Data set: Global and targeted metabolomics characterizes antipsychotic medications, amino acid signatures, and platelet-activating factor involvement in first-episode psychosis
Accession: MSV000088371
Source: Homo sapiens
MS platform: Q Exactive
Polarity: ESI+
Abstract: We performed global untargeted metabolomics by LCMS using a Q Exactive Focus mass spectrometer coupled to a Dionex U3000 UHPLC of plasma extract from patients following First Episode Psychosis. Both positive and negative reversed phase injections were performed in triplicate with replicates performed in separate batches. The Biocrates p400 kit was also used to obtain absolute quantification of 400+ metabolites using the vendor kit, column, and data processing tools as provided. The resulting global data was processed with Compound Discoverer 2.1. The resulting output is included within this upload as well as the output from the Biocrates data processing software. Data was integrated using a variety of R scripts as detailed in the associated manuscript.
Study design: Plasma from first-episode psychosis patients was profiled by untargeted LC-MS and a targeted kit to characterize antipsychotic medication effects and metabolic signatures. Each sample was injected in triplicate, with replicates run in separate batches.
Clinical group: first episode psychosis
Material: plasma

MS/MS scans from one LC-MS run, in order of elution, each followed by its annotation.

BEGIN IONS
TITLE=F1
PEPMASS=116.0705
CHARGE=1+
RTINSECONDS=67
56.9651 9
70.0652 100 C4H8N+ (CH2O2 lost)
71.0685 5
74.9309 19
116.0705 11 precursor
END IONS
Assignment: Composition C5H10NO2+; not identified further. Likely class: Carboxylic acids and derivatives. Possibly formed in the source. Confidence 1.00.

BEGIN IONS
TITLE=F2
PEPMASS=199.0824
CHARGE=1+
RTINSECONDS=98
53.0025 12 C3HO+
55.0545 65 C4H7+
57.0702 21 C4H9+
69.0448 16 C3H5N2+
69.0700 25 C5H9+
74.0964 18
83.0855 16
124.0508 14 C5H6N3O+ (C2H5NO2 lost)
157.0718 35 C5H9N4O2+ (C2H2O lost)
181.0719 100 C7H9N4O2+ (H2O lost)
END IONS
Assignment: Likely formula C7H10N4O3 ([M+H]+, ion C7H11N4O3+). Confidence 0.98.
Possible structures for C7H10N4O3 [M+H]+ (probability): 0.22 5-Acetylamino-6-amino-3-methyluracil, CC(=O)Nc1c(N)[nH]c(=O)n(C)c1=O | 0.05 6-amino-5[N-methylformylamino]-1-methyluracil, CC(=O)Nc1c(O)nc(=O)n(C)c1N | 0.73 not listed

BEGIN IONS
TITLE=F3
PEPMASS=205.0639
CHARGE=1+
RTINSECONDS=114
56.0498 32 C3H6N+
56.9651 24
58.9952 54 C2H3S+
85.0106 100 C4H5S+
91.0542 12 C7H7+
102.0371 94 C4H8NS+
102.0550 48 C4H8NO2+
147.0802 11
188.0377 10 C7H10NO3S+ (NH3 lost)
205.0646 33 precursor
END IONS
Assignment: Likely formula C7H12N2O3S ([M+H]+, ion C7H13N2O3S+). Likely class: Carboxylic acids and derivatives. Confidence 0.76.
Possible structures for C7H12N2O3S [M+H]+ (probability): 0.24 2-[(2-methyl-1,3-thiazolidine-4-carbonyl)amino]acetic acid, CC1NC(C(=O)NCC(=O)O)CS1 | 0.04 C=CSCC(N)C(=O)NCC(=O)O (in silico) | 0.72 not listed

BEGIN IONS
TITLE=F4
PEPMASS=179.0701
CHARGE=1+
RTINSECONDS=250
51.0233 23 C4H3+
53.0026 23 C3HO+
56.9651 24
91.0542 54 C7H7+ (C3H4O3 lost)
94.0414 42 C6H6O+•
95.0488 31 C6H7O+ (C4H4O2 lost)
109.0647 33 C7H9O+ (C3H2O2 lost)
133.0651 23 C9H9O+ (CH2O2 lost)
137.0596 100 C8H9O2+ (C2H2O lost)
174.9850 68
END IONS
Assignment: Composition C10H11O3+; not identified further. Confidence 1.00.

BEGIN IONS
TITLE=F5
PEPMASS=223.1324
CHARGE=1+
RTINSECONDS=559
51.9403 18
53.0389 100 C4H5+
67.0543 61 C5H7+
79.0543 29 C6H7+
81.0335 68 C5H5O+
81.0699 52 C6H9+
91.0542 19 C7H7+
93.0698 22 C7H9+
95.0854 24 C7H11+
107.0491 18 C7H7O+
END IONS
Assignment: Composition C13H19O3+; not identified further. Confidence 0.99.
